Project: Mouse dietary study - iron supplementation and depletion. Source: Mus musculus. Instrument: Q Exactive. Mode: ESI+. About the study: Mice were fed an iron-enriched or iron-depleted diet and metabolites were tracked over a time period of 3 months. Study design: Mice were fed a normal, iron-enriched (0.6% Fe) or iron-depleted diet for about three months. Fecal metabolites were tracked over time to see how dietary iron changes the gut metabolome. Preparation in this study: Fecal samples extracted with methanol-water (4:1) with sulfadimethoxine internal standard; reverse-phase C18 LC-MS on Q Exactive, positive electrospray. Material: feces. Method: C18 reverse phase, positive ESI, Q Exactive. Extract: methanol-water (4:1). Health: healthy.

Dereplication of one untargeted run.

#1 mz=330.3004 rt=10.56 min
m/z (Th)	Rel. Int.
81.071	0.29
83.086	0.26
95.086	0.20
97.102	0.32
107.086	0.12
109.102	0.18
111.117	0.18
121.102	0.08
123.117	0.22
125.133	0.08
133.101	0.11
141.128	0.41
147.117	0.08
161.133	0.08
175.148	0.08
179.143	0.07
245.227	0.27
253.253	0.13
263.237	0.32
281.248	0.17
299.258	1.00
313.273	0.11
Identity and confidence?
The ion is C19H40NO3+. Class: Fatty Acyls.
Fragment ions: m/z 81.071 C6H9+; m/z 83.086 C6H11+; m/z 95.086 C7H11+; m/z 97.102 C7H13+; m/z 107.086 C8H11+; m/z 109.102 C8H13+; m/z 111.117 C8H15+; m/z 121.102 C9H13+; m/z 123.117 C9H15+; m/z 125.133 C9H17+; m/z 133.101 C10H13+; m/z 141.128 C9H17O+; m/z 147.117 C11H15+; m/z 161.133 C12H17+; m/z 175.148 C13H19+; m/z 179.143 C12H19O+; m/z 245.227 C18H29+ (loss of CH11NO3); m/z 253.253 C17H33O+ (loss of C2H7NO2); m/z 263.237 C18H31O+ (loss of CH9NO2); m/z 281.248 C18H33O2+ (loss of CH7NO); m/z 299.258 C18H35O3+ (loss of CH5N)

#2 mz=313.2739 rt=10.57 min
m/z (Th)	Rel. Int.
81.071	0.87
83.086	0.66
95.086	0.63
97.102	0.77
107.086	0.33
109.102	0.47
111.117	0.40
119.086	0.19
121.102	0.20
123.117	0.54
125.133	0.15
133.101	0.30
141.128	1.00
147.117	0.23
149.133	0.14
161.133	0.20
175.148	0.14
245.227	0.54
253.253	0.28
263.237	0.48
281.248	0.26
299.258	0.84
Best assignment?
The ion is C19H37O3+. Class: Fatty Acyls.
Fragment ions: m/z 81.071 C6H9+; m/z 83.086 C6H11+; m/z 95.086 C7H11+; m/z 97.102 C7H13+; m/z 107.086 C8H11+; m/z 109.102 C8H13+; m/z 111.117 C8H15+; m/z 119.086 C9H11+; m/z 121.102 C9H13+; m/z 123.117 C9H15+; m/z 125.133 C9H17+; m/z 133.101 C10H13+; m/z 141.128 C9H17O+; m/z 147.117 C11H15+; m/z 149.133 C11H17+; m/z 161.133 C12H17+; m/z 245.227 C18H29+ (loss of CH8O3); m/z 253.253 C17H33O+ (loss of C2H4O2); m/z 263.237 C18H31O+ (loss of CH6O2); m/z 281.248 C18H33O2+ (loss of CH4O); m/z 299.258 C18H35O3+ (loss of CH2)

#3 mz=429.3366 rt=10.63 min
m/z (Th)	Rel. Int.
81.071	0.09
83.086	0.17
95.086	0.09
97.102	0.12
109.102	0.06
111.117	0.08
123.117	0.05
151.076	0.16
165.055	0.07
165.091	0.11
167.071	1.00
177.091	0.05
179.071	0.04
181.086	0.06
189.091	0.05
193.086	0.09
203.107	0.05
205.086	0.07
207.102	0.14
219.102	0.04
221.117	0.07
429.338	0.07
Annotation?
The ion is C28H45O3+. Class: Prenol lipids.
Fragment ions: m/z 81.071 C6H9+; m/z 83.086 C6H11+; m/z 95.086 C7H11+; m/z 97.102 C7H13+; m/z 109.102 C8H13+; m/z 111.117 C8H15+; m/z 123.117 C9H15+; m/z 151.076 C9H11O2+; m/z 165.055 C9H9O3+; m/z 165.091 C10H13O2+; m/z 167.071 C9H11O3+; m/z 177.091 C11H13O2+; m/z 179.071 C10H11O3+; m/z 181.086 C10H13O3+; m/z 189.091 C12H13O2+; m/z 193.086 C11H13O3+; m/z 203.107 C13H15O2+; m/z 205.086 C12H13O3+; m/z 207.102 C12H15O3+; m/z 221.117 C13H17O3+; m/z 429.338 C28H45O3+ precursor

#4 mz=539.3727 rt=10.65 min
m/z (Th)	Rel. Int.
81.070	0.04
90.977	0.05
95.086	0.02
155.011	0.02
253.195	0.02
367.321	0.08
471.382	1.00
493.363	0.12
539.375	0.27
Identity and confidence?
No confident match or formula.

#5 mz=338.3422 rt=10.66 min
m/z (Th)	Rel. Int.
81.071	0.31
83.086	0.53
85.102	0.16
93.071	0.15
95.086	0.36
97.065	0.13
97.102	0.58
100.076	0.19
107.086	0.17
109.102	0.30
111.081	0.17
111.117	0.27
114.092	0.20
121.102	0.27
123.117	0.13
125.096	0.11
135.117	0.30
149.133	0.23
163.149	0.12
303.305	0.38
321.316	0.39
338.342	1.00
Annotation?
The ion is C22H44NO+.
Fragment ions: m/z 81.071 C6H9+; m/z 83.086 C6H11+; m/z 85.102 C6H13+; m/z 93.071 C7H9+; m/z 95.086 C7H11+; m/z 97.065 C6H9O+; m/z 97.102 C7H13+; m/z 100.076 C5H10NO+; m/z 107.086 C8H11+; m/z 109.102 C8H13+; m/z 111.081 C7H11O+; m/z 111.117 C8H15+; m/z 114.092 C6H12NO+; m/z 121.102 C9H13+; m/z 123.117 C9H15+; m/z 125.096 C8H13O+; m/z 135.117 C10H15+; m/z 149.133 C11H17+; m/z 163.149 C12H19+; m/z 303.305 C22H39+ (loss of H2O + NH3); m/z 321.316 C22H41O+ (loss of NH3); m/z 338.342 C22H44NO+ precursor

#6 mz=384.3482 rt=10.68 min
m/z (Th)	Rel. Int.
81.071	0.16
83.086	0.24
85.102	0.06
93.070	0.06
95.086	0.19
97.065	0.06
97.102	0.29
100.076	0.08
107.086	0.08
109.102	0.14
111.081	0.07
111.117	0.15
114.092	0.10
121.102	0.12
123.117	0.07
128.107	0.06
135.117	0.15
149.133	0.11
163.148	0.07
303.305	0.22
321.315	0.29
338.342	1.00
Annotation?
Likely formula C23H45NO3 ([M+H]+, ion C23H46NO3+).
Candidates for C23H45NO3 [M+H]+, with the chance of each: 23-amino-23-oxotricosanoic acid, NC(=O)CCCCCCCCCCCCCCCCCCCCCC(=O)O, p=14%; not listed, p=86%
Fragment ions: m/z 81.071 C6H9+; m/z 83.086 C6H11+; m/z 85.102 C6H13+; m/z 93.070 C7H9+; m/z 95.086 C7H11+; m/z 97.065 C6H9O+; m/z 97.102 C7H13+; m/z 100.076 C5H10NO+; m/z 107.086 C8H11+; m/z 109.102 C8H13+; m/z 111.081 C7H11O+; m/z 111.117 C8H15+; m/z 114.092 C6H12NO+; m/z 121.102 C9H13+; m/z 123.117 C9H15+; m/z 128.107 C7H14NO+; m/z 135.117 C10H15+; m/z 149.133 C11H17+; m/z 163.148 C12H19+; m/z 303.305 C22H39+ (loss of CH7NO3); m/z 321.315 C22H41O+ (loss of CH5NO2); m/z 338.342 C22H44NO+ (loss of CH2O2)

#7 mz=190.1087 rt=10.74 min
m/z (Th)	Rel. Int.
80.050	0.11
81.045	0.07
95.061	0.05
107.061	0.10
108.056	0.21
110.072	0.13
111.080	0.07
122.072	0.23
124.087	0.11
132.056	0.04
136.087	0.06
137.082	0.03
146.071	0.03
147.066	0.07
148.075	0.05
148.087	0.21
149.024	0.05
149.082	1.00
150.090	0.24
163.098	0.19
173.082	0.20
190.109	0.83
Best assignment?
The ion is C9H12N5+.
Fragment ions: m/z 80.050 C5H6N+; m/z 81.045 C4H5N2+; m/z 95.061 C5H7N2+ (loss of C4H5N3); m/z 107.061 C6H7N2+ (loss of C3H5N3); m/z 108.056 C5H6N3+ (loss of C4H6N2); m/z 110.072 C5H8N3+ (loss of C4H4N2); m/z 122.072 C6H8N3+ (loss of C3H4N2); m/z 124.087 C6H10N3+ (loss of C3H2N2); m/z 136.087 C7H10N3+ (loss of C2H2N2); m/z 147.066 C7H7N4+ (loss of C2H5N); m/z 148.087 C8H10N3+ (loss of CH2N2); m/z 149.082 C7H9N4+ (loss of C2H3N); m/z 150.090 C7H10N4+•; m/z 163.098 C8H11N4+ (loss of HCN); m/z 173.082 C9H9N4+ (loss of NH3); m/z 190.109 C9H12N5+ precursor

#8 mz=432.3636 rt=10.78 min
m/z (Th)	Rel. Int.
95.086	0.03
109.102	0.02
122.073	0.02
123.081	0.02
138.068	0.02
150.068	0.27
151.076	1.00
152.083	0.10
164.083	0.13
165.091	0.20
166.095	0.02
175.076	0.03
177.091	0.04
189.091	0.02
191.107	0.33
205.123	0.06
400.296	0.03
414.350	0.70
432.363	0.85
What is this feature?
Not annotated.
